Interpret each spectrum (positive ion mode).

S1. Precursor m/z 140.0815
56.0496 [55] <C3H6N+ (loss of C3H4N2O)>
57.0448 [32]
58.0288 [170] <C2H4NO+ (loss of C4H6N2)>
58.0652 [57] <C3H8N+ (loss of C3H2N2O)>
70.0651 [45] <C4H8N+ (loss of C2H2N2O)>
71.0602 [34]
81.0446 [27]
82.0647 [39]
95.0600 [42] <C5H7N2+ (loss of CH3NO)>
96.0803 [27]
97.0758 [92] <C5H9N2+ (loss of HNCO)>
98.0710 [999] <C4H8N3+ (loss of C2H2O)>
98.0961 [60]
99.0550 [242] <C4H7N2O+ (loss of C2H3N)>
99.0913 [34]
111.0915 [39]
112.0868 [49] <C5H10N3+ (loss of CO)>
116.9716 [59]
122.0709 [566] <C6H8N3+ (loss of H2O)>
123.0742 [27]
123.0911 [55]
140.0814 [819] <precursor>
Call: Composition C6H10N3O+; not identified further. Estimated probability 0.99. Retention 10.7 min.

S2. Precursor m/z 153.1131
68.0494 [99] <C4H6N+ (loss of C3H7N3)>
70.0650 [158] <C4H8N+ (loss of C3H5N3)>
71.0602 [109] <C3H7N2+ (loss of C4H6N2)>
72.0442 [96]
83.0490 [98]
83.0602 [117] <C4H7N2+ (loss of C3H6N2)>
85.0758 [163] <C4H9N2+ (loss of C3H4N2)>
93.0696 [81]
95.0601 [252] <C5H7N2+ (loss of C2H6N2)>
107.0852 [84]
109.0757 [122] <C6H9N2+ (loss of CH4N2)>
110.0596 [183]
110.0709 [323] <C5H8N3+ (loss of C2H5N)>
111.0199 [252]
111.0798 [242]
111.0913 [370] <C6H11N2+ (loss of CH2N2)>
112.0175 [409]
112.0502 [150]
112.0867 [999] <C5H10N3+ (loss of C2H3N)>
135.0800 [126]
136.0866 [402] <C7H10N3+ (loss of NH3)>
153.1127 [817] <precursor>
Call: Composition C7H13N4+; not identified further. Estimated probability 0.97. Retention 10.7 min.

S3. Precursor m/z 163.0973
54.0340 [428] <C3H4N+ (loss of C5H7N3)>
68.0494 [22]
80.0367 [33]
81.0445 [556] <C4H5N2+ (loss of C4H6N2)>
82.0523 [580]
95.0601 [115] <C5H7N2+ (loss of C3H4N2)>
107.0852 [23]
120.0550 [37]
120.0802 [21]
121.0636 [79]
121.0756 [32]
122.0709 [999] <C6H8N3+ (loss of C2H3N)>
123.0437 [20]
123.0548 [22]
123.0790 [457] <C6H9N3+•>
135.1039 [24]
136.0866 [286] <C7H10N3+ (loss of HCN)>
140.0814 [189]
146.0710 [21]
163.0974 [910] <precursor>
Call: Composition C8H11N4+; not identified further. Estimated probability 1.00. Retention 10.7 min.

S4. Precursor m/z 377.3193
57.0700 [267] <C4H9+>
67.0542 [45] <C5H7+>
69.0698 [999] <C5H9+>
81.0697 [164] <C6H9+>
83.0853 [282] <C6H11+>
95.0851 [54] <C7H11+>
109.1009 [88] <C8H13+>
121.1011 [45] <C9H13+>
123.1165 [38]
125.1323 [128] <C9H17+>
155.0850 [36]
156.1376 [58]
157.1008 [101] <C12H13+>
183.1162 [93] <C14H15+ (loss of C14H26)>
197.1318 [43] <C15H17+ (loss of C13H24)>
211.1473 [54] <C16H19+ (loss of C12H22)>
251.1787 [190] <C19H23+ (loss of C9H18)>
252.1862 [127] <C19H24+•>
253.1942 [126] <C19H25+ (loss of C9H16)>
293.2255 [106] <C22H29+ (loss of C6H12)>
307.2403 [41] <C23H31+ (loss of C5H10)>
377.3188 [439] <precursor>
Call: Composition C28H41+; not identified further. Likely class: Steroids and steroid derivatives. Estimated probability 1.00. Retention 10.7 min.

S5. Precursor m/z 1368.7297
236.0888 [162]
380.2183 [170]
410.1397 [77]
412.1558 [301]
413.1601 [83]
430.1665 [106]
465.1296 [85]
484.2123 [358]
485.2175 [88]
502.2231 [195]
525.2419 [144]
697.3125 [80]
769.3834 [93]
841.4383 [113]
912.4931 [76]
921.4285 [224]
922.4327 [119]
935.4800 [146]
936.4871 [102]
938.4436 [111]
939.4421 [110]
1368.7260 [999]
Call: Not annotated. Retention 10.7 min.

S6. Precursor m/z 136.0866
54.0340 [36] <C3H4N+ (loss of C4H6N2)>
55.0417 [17]
68.0495 [77] <C4H6N+ (loss of C3H4N2)>
81.0695 [10] <C6H9+ (loss of CHN3)>
82.0648 [30] <C5H8N+ (loss of C2H2N2)>
83.0601 [15] <C4H7N2+ (loss of C3H3N)>
91.0540 [38]
93.0442 [36] <C5H5N2+ (loss of C2H5N)>
95.0601 [200] <C5H7N2+ (loss of C2H3N)>
96.0556 [57] <C4H6N3+ (loss of C3H4)>
96.0680 [154]
97.0636 [13]
107.0487 [15]
107.0601 [12] <C6H7N2+ (loss of CH3N)>
108.0436 [19]
109.0279 [17]
109.0758 [230] <C6H9N2+ (loss of HCN)>
110.0713 [36] <C5H8N3+ (loss of C2H2)>
119.0600 [33] <C7H7N2+ (loss of NH3)>
127.0387 [81]
134.0706 [52]
136.0864 [999] <precursor>
Call: Composition C7H10N3+; not identified further. Estimated probability 1.00. Retention 10.7 min.

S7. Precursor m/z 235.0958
70.0779 [29]
73.0281 [34] <C3H5O2+ (loss of C10H10O2)>
119.0852 [21]
147.1160 [24]
161.0958 [67] <C11H13O+ (loss of C2H2O3)>
163.0748 [19]
174.0669 [26]
175.0752 [83] <C11H11O2+ (loss of C2H4O2)>
175.1109 [30]
179.1060 [22]
185.0590 [36] <C12H9O2+ (loss of CH6O2)>
189.0905 [94] <C12H13O2+ (loss of CH2O2)>
191.0697 [674] <C11H11O3+ (loss of C2H4O)>
192.0734 [43]
217.0853 [263] <C13H13O3+ (loss of H2O)>
218.0887 [21]
235.0957 [999] <precursor>
Call: Composition C13H15O4+; not identified further. Estimated probability 1.00. Retention 10.8 min.

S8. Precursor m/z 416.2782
58.0652 [74]
119.0851 [71] <C9H11+>
147.1164 [65] <C11H15+>
156.1015 [337] <C8H14NO2+>
161.1320 [138] <C12H17+>
163.1475 [105] <C12H19+>
168.1013 [299] <C9H14NO2+>
170.1169 [81] <C9H16NO2+>
182.1170 [111] <C10H16NO2+>
200.0912 [990] <C9H14NO4+>
201.0948 [63]
214.1067 [194] <C10H16NO4+>
225.1631 [64] <C17H21+ (loss of C8H17NO4)>
261.1843 [63] <C17H25O2+ (loss of C8H13NO2)>
302.2098 [75] <C19H28NO2+ (loss of C6H10O2)>
326.2105 [146] <C21H28NO2+ (loss of C4H10O2)>
344.2207 [149] <C21H30NO3+ (loss of C4H8O)>
374.2680 [69] <C23H36NO3+ (loss of C2H2O)>
380.2569 [197] <C25H34NO2+ (loss of 2 H2O)>
398.2675 [999] <C25H36NO3+ (loss of H2O)>
399.2705 [187]
416.2784 [115] <precursor>
Call: Level 3: related to the [M+H]+ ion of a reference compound, CCC(C)c1c(O)c(C(=O)C2C3C(C)CC(C)CC3C=CC2C2(C)OC2C)c(O)n1C, with -CH2 (-14.0157 Da). Formula C25H37NO4, [M+H]+. Probably one CH2 fewer (demethylated form or lower homolog); the site is not known. The link is tentative. Retention 10.8 min.

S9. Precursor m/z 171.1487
55.0544 [24]
72.0442 [354] <C3H6NO+ (loss of C6H13N)>
72.0807 [13]
83.0853 [100] <C6H11+ (loss of C3H8N2O)>
89.0707 [647] <C3H9N2O+ (loss of C6H10)>
90.0741 [17]
100.1118 [106] <C6H14N+ (loss of C3H5NO)>
171.1487 [999] <precursor>
Call: Likely formula C9H18N2O ([M+H]+, ion C9H19N2O+). Estimated probability 0.89. Retention 10.8 min.
Structure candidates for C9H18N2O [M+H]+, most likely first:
3-Cyclohexyl-1,1-dimethylurea, CN(C)C(=O)NC1CCCCC1 (0.28)
other (0.72)

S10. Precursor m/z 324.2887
57.0700 [140] <C4H9+>
59.0492 [32]
62.0601 [999] <C2H8NO+>
67.0542 [78] <C5H7+>
69.0697 [60] <C5H9+>
71.0853 [117] <C5H11+>
81.0698 [130] <C6H9+>
83.0853 [32]
85.1009 [76] <C6H13+>
93.0697 [20]
95.0852 [103] <C7H11+>
97.1011 [25]
109.1008 [66] <C8H13+>
115.0751 [55] <C6H11O2+>
156.1017 [218] <C8H14NO2+ (loss of C12H24)>
284.2941 [50]
306.2777 [83] <C20H36NO+ (loss of H2O)>
324.2875 [164] <precursor>
Call: Level 3: NAE 18:2 | C20H37NO2 | [M+H]+. Retention 10.8 min.

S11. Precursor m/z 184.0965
55.0544 [32] <C4H7+ (loss of C5H7NO3)>
83.0489 [35] <C5H7O+ (loss of C4H7NO2)>
93.0698 [35] <C7H9+ (loss of C2H5NO3)>
97.0646 [61] <C6H9O+ (loss of C3H5NO2)>
101.0344 [57]
111.0436 [42] <C6H7O2+ (loss of C3H7NO)>
116.9715 [37]
117.9797 [39]
121.0646 [51] <C8H9O+ (loss of CH5NO2)>
123.0437 [61] <C7H7O2+ (loss of C2H7NO)>
123.0798 [33] <C8H11O+ (loss of CH3NO2)>
124.0751 [32] <C7H10NO+ (loss of C2H4O2)>
125.0594 [310] <C7H9O2+ (loss of C2H5NO)>
139.0751 [435] <C8H11O2+ (loss of CH3NO)>
141.9829 [125]
142.0498 [52] <C6H8NO3+ (loss of C3H6)>
142.0860 [42] <C7H12NO2+ (loss of C2H2O)>
157.0853 [52] <C8H13O3+ (loss of HCN)>
165.0908 [33]
166.0856 [110] <C9H12NO2+ (loss of H2O)>
167.0698 [265] <C9H11O3+ (loss of NH3)>
184.0959 [999] <precursor>
Call: Composition C9H14NO3+; not identified further. Estimated probability 0.99. Retention 10.8 min.

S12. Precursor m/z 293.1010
59.0492 [38]
69.0334 [27] <C4H5O+>
81.0697 [31]
101.0596 [34]
169.0641 [27] <C12H9O+ (loss of C3H8O5)>
197.0598 [39] <C13H9O2+ (loss of C2H8O4)>
198.0670 [42]
201.0904 [85] <C13H13O2+ (loss of C2H4O4)>
203.1067 [29] <C13H15O2+ (loss of C2H2O4)>
211.0751 [45] <C14H11O2+ (loss of CH6O4)>
213.0903 [58] <C14H13O2+ (loss of CH4O4)>
215.0698 [32] <C13H11O3+ (loss of C2H6O3)>
225.0541 [28] <C14H9O3+ (loss of CH8O3)>
229.0851 [270] <C14H13O3+ (loss of CH2O2 + H2O)>
231.1017 [50] <C14H15O3+ (loss of CH2O3)>
239.0694 [100] <C15H11O3+ (loss of 3 H2O)>
242.0563 [24]
243.0641 [29]
257.0801 [999] <C15H13O4+ (loss of 2 H2O)>
258.0839 [98]
275.0905 [298] <C15H15O5+ (loss of H2O)>
293.1032 [32] <precursor>
Call: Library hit: Altenuene; C15H16O6; [M+H]+; COc1cc(O)c2c(c1)C1=CC(O)C(O)CC1(C)OC2=O. (Organoheterocyclic compounds / Benzopyrans). Retention 10.8 min.

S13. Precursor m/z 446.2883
95.0853 [66] <C7H11+>
105.0698 [119] <C8H9+>
119.0852 [116] <C9H11+>
138.0182 [60]
145.1007 [75] <C11H13+>
159.1164 [59] <C12H15+>
161.1319 [372] <C12H17+>
170.1172 [192] <C9H16NO2+>
182.1174 [129] <C10H16NO2+>
186.1124 [88] <C9H16NO3+>
189.1277 [70] <C13H17O+>
196.0960 [106] <C10H14NO3+>
214.1068 [999] <C10H16NO4+>
215.1102 [100]
215.1789 [100] <C16H23+>
233.1889 [80] <C16H25O+>
261.1844 [74] <C17H25O2+ (loss of C9H15NO3)>
356.2204 [112] <C22H30NO3+ (loss of C4H10O2)>
392.2570 [64]
410.2669 [209] <C26H36NO3+ (loss of 2 H2O)>
428.2785 [322] <C26H38NO4+ (loss of H2O)>
446.2876 [115] <precursor>
Call: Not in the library, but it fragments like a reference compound (CCC(C)c1c(O)c(C(=O)C2C3C(C)CC(C)CC3C=CC2C2(C)OC2C)c(O)n1C) offset by +15.9949 = +O. Likely C26H39NO5, observed as [M+H]+. Probably an extra oxygen (hydroxylated or oxidized form); the site is not known. Treat the relationship as a lead only. Retention 10.8 min.

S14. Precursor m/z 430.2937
119.0851 [42] <C9H11+>
161.1320 [97] <C12H17+>
163.1476 [64] <C12H19+>
170.1170 [299] <C9H16NO2+ (*c1c(O)c(C(C)CC)n(C)c1O)>
182.1170 [277] <C10H16NO2+>
196.0961 [77] <C10H14NO3+ (*C(=O)c1c(O)c(C(C)CC)n(C)c1O)>
196.1327 [66] <C11H18NO2+>
213.1630 [60] <C16H21+>
214.1067 [999] <C10H16NO4+>
215.1101 [68]
225.1631 [61] <C17H21+>
243.1735 [46] <C17H23O+ (loss of C9H17NO3)>
261.1844 [50] <C17H25O2+ (*C(=O)C1C2C(C)CC(C)CC2C=CC1C1(C)OC1C)>
316.2258 [79] <C20H30NO2+ (loss of C6H10O2)>
340.2258 [122] <C22H30NO2+ (loss of C4H10O2)>
358.2363 [126] <C22H32NO3+ (*C1C=CC2CC(C)CC(C)C2C1C(=O)c1c(O)c(C(C)CC)n(C)c1O)>
384.2886 [51] <C25H38NO2+ (loss of CH2O2)>
388.2830 [59] <C24H38NO3+ (loss of C2H2O)>
394.2726 [185] <C26H36NO2+ (loss of 2 H2O)>
412.2830 [862] <C26H38NO3+ (loss of H2O)>
413.2864 [137]
430.2935 [116] <precursor>
Call: Level 2: C26H39NO4 | [M+H]+ | CCC(C)c1c(O)c(C(=O)C2C3C(C)CC(C)CC3C=CC2C2(C)OC2C)c(O)n1C. Retention 10.9 min.

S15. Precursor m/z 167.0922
56.0496 [31]
59.0605 [29]
70.0650 [27]
83.0601 [49] <C4H7N2+ (loss of C3H4N2O)>
84.0804 [35]
97.0758 [22]
107.0852 [23]
109.0758 [89] <C6H9N2+ (loss of CH2N2O)>
111.0915 [37]
112.0866 [21]
123.0911 [23]
124.0866 [220] <C6H10N3+ (loss of HNCO)>
125.0818 [999] <C5H9N4+ (loss of C2H2O)>
126.0655 [20]
126.0852 [21]
126.1020 [47]
149.0592 [23]
150.1021 [128]
167.0920 [115] <precursor>
Call: Likely formula C7H10N4O ([M+H]+, ion C7H11N4O+). Likely class: Organonitrogen compounds. Estimated probability 0.94. Retention 10.9 min.
Structure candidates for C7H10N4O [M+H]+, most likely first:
CC(=O)Nc1nc(C)nc(C)n1 (in silico) (0.06)
CC(=O)Nc1nnc(C)c(C)n1 (in silico) (0.05)
N-[6-(methylamino)pyrimidin-4-yl]acetamide, CNc1cc(NC(C)=O)ncn1 (0.04)
other (0.85)

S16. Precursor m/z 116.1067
56.0496 [29] <C3H6N+ (loss of C3H8O)>
57.0700 [253] <C4H9+ (loss of C2H5NO)>
58.0652 [13]
59.0605 [73]
60.0445 [39] <C2H6NO+ (loss of C4H8)>
70.0650 [79] <C4H8N+ (loss of C2H6O)>
71.0603 [50]
71.0853 [17] <C5H11+ (loss of CH3NO)>
72.0442 [20] <C3H6NO+ (loss of C3H8)>
72.0807 [42] <C4H10N+ (loss of C2H4O)>
73.0762 [8]
74.0599 [7]
75.0551 [26]
81.0695 [31] <C6H9+ (loss of H2O + NH3)>
85.0393 [9]
87.0673 [8]
88.0214 [19]
98.0962 [332] <C6H12N+ (loss of H2O)>
99.0996 [16]
100.0754 [7]
116.1067 [999] <precursor>
Call: Composition C6H14NO+; not identified further. Estimated probability 1.00. Retention 10.9 min.

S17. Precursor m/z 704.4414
67.0269 [8]
73.0770 [9]
137.1336 [8]
210.1487 [36] <C12H20NO2+>
232.1304 [75] <C12H19NNaO2+>
296.0327 [9]
350.1922 [218]
351.1959 [14]
368.2062 [12] <C19H30NO6+>
456.7913 [10]
477.2867 [15]
495.2624 [10]
577.3423 [94] <C29H50N2NaO8+ (loss of C7H13NO)>
578.3486 [10]
673.8575 [9]
704.4429 [999] <precursor>
Call: [M+Na]+, C36H63N3O9, C(C)(C)C1OC(=O)C(C(C)CC)N(C)C(=O)C(C(C)C)OC(=O)C(C(C)CC)N(C)C(=O)C(C(C)C)OC(=O)C(C(C)CC)N(C)C1=O, Enniatin A [level 2] Stereochemistry is not determined. (Peptidomimetics). Retention 10.9 min.

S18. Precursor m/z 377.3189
57.0700 [176] <C4H9+>
67.0542 [38]
69.0698 [999] <C5H9+>
81.0697 [160] <C6H9+>
83.0853 [279] <C6H11+>
95.0853 [50] <C7H11+>
107.0852 [39]
109.1009 [67] <C8H13+>
121.1008 [34]
125.1321 [105] <C9H17+>
157.1007 [60] <C12H13+>
183.1163 [92] <C14H15+ (loss of C14H26)>
197.1321 [37]
199.1476 [49] <C15H19+ (loss of C13H22)>
211.1474 [52] <C16H19+ (loss of C12H22)>
225.1629 [40]
251.1786 [169] <C19H23+ (loss of C9H18)>
252.1861 [131] <C19H24+•>
253.1940 [119] <C19H25+ (loss of C9H16)>
293.2254 [100] <C22H29+ (loss of C6H12)>
307.2409 [32]
377.3189 [376] <precursor>
Call: Composition C28H41+; not identified further. Likely class: Steroids and steroid derivatives. Estimated probability 1.00. Retention 10.9 min.

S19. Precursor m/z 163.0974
54.0340 [433] <C3H4N+ (loss of C5H7N3)>
68.0494 [30]
80.0366 [32]
81.0445 [527] <C4H5N2+ (loss of C4H6N2)>
82.0523 [505]
83.0602 [22]
95.0602 [106] <C5H7N2+ (loss of C3H4N2)>
97.0756 [20]
98.0710 [29]
107.0851 [25]
117.0696 [27]
120.0555 [37]
121.0633 [85]
122.0709 [999] <C6H8N3+ (loss of C2H3N)>
123.0441 [38]
123.0550 [37]
123.0789 [518] <C6H9N3+•>
135.1038 [30]
136.0865 [331] <C7H10N3+ (loss of HCN)>
140.0815 [186]
146.0704 [20]
163.0974 [892] <precursor>
Call: Composition C8H11N4+; not identified further. Estimated probability 1.00. Retention 10.9 min.

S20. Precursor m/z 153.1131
68.0493 [95] <C4H6N+ (loss of C3H7N3)>
70.0650 [150] <C4H8N+ (loss of C3H5N3)>
71.0603 [114] <C3H7N2+ (loss of C4H6N2)>
83.0490 [117]
83.0601 [111] <C4H7N2+ (loss of C3H6N2)>
85.0758 [160] <C4H9N2+ (loss of C3H4N2)>
88.0039 [109]
89.0016 [111]
95.0601 [236] <C5H7N2+ (loss of C2H6N2)>
107.0852 [101]
109.0757 [131] <C6H9N2+ (loss of CH4N2)>
110.0599 [167]
110.0710 [294] <C5H8N3+ (loss of C2H5N)>
111.0199 [465]
111.0794 [266]
111.0913 [337] <C6H11N2+ (loss of CH2N2)>
112.0176 [740]
112.0502 [160]
112.0867 [999] <C5H10N3+ (loss of C2H3N)>
135.0799 [128]
136.0864 [367] <C7H10N3+ (loss of NH3)>
153.1128 [735] <precursor>
Call: Composition C7H13N4+; not identified further. Estimated probability 0.97. Retention 10.9 min.

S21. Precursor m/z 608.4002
58.0653 [254] <C3H8N+>
86.0598 [125] <C4H8NO+>
100.1118 [184] <C6H14N+>
114.0547 [391] <C5H8NO2+>
157.0969 [406] <C7H13N2O2+>
175.1073 [100] <C7H15N2O3+>
182.1173 [38]
186.1123 [36]
194.1171 [999] <C11H16NO2+>
195.1201 [42]
212.1277 [153] <C11H18NO3+>
213.1592 [93] <C11H21N2O2+>
224.1642 [39]
271.1642 [153] <C13H23N2O4+>
283.1649 [79] <C14H23N2O4+>
340.2224 [158] <C17H30N3O4+>
368.2533 [183] <C19H34N3O4+>
453.3063 [767] <C23H41N4O5+ (loss of C8H13NO2)>
454.3097 [109]
481.3009 [544] <C24H41N4O6+ (loss of C7H13NO)>
495.2669 [40]
608.3990 [276] <precursor>
Call: Likely formula C31H53N5O7 ([M+H]+, ion C31H54N5O7+). Likely class: Peptidomimetics. Estimated probability 1.00. Retention 10.9 min.
Structure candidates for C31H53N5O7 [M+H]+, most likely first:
CCC(C)C1NC(=O)C2CCCN2C(=O)C(C(C)CC)OC(=O)CCNC(=O)C(C)N(C)C(=O)C(C(C)CC)N(C)C1=O (0.07)
CCC(C)C1N=C(O)C2CCCN2C(=O)C(CC(C)C)OC(=O)CCN=C(O)C(C)N(C)C(=O)C(C(C)CC)N(C)C1=O (0.06)
other (0.87)

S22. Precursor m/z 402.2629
81.0697 [161] <C6H9+>
95.0852 [408] <C7H11+>
105.0697 [164] <C8H9+>
107.0852 [161] <C8H11+>
109.1010 [432] <C8H13+>
121.1008 [157] <C9H13+>
145.1009 [187] <C11H13+>
147.1163 [214] <C11H15+>
156.1014 [371] <C8H14NO2+>
161.1319 [164] <C12H17+>
168.1014 [278] <C9H14NO2+>
170.1171 [999] <C9H16NO2+>
187.1474 [212] <C14H19+>
196.1330 [232] <C11H18NO2+>
200.0914 [599] <C9H14NO4+>
205.1582 [336] <C14H21O+ (loss of C10H15NO3)>
214.1070 [352] <C10H16NO4+ (loss of C14H20)>
247.1674 [142]
366.2417 [252] <C24H32NO2+ (loss of 2 H2O)>
384.2499 [879]
385.2563 [178]
402.2618 [546] <precursor>
Call: Likely formula C24H35NO4 ([M+H]+, ion C24H36NO4+). Estimated probability 0.98. Retention 10.9 min.
Structure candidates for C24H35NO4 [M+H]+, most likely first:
CC1=CC2CCCC(C)C2C(C(O)=C2C(=O)C(C(C)C)N(C)C2=O)C1C1OC1C (0.11)
CC(C)C1C(=O)C(=C(O)C2C3C(C)CCCC3C=CC2C2(C)OC2C)C(=O)N1C (in silico) (0.03)
other (0.86)

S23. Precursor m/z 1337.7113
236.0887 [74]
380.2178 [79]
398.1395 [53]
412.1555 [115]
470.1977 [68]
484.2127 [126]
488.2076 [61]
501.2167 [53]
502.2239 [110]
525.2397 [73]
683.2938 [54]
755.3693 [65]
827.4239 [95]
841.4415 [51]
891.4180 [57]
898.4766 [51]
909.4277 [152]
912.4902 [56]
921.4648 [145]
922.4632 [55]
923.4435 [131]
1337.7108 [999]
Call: Unassigned. Retention 11.0 min.

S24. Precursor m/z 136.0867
54.0341 [45] <C3H4N+ (loss of C4H6N2)>
68.0495 [65] <C4H6N+ (loss of C3H4N2)>
69.0446 [16] <C3H5N2+ (loss of C4H5N)>
79.0539 [13] <C6H7+ (loss of CH3N3)>
80.0493 [13] <C5H6N+ (loss of C2H4N2)>
81.0696 [12] <C6H9+ (loss of CHN3)>
91.0539 [29]
93.0445 [48] <C5H5N2+ (loss of C2H5N)>
94.0649 [13] <C6H8N+ (loss of CH2N2)>
95.0602 [230] <C5H7N2+ (loss of C2H3N)>
96.0553 [46] <C4H6N3+ (loss of C3H4)>
96.0680 [164]
107.0489 [13]
108.0438 [42]
109.0281 [37]
109.0758 [230] <C6H9N2+ (loss of HCN)>
110.0710 [46] <C5H8N3+ (loss of C2H2)>
118.0648 [15]
119.0598 [35] <C7H7N2+ (loss of NH3)>
127.0385 [66]
134.0707 [50]
136.0865 [999] <precursor>
Call: Composition C7H10N3+; not identified further. Estimated probability 1.00. Retention 11.0 min.

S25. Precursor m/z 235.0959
73.0282 [29]
105.0695 [23]
161.0959 [54] <C11H13O+ (loss of C2H2O3)>
174.0662 [20]
175.0752 [94] <C11H11O2+ (loss of C2H4O2)>
175.1111 [31]
185.0589 [50] <C12H9O2+ (loss of CH6O2)>
189.0906 [77] <C12H13O2+ (loss of CH2O2)>
191.0698 [775] <C11H11O3+ (loss of C2H4O)>
192.0731 [43]
217.0853 [273] <C13H13O3+ (loss of H2O)>
218.0879 [26]
235.0959 [999] <precursor>
Call: Composition C13H15O4+; not identified further. Estimated probability 1.00. Retention 11.0 min.

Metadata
Sample origin: Alternaria
Mass spectrometer: Q Exactive
Study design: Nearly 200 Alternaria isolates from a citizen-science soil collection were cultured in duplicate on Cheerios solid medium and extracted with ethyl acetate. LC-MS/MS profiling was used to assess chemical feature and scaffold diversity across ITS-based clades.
This injection: extract: ethyl acetate; material: fungal culture extract; time: 3 weeks; method: C18 reverse phase, positive ESI, Q Exactive
Dataset: Chemical and Genetic Fungal Diversity
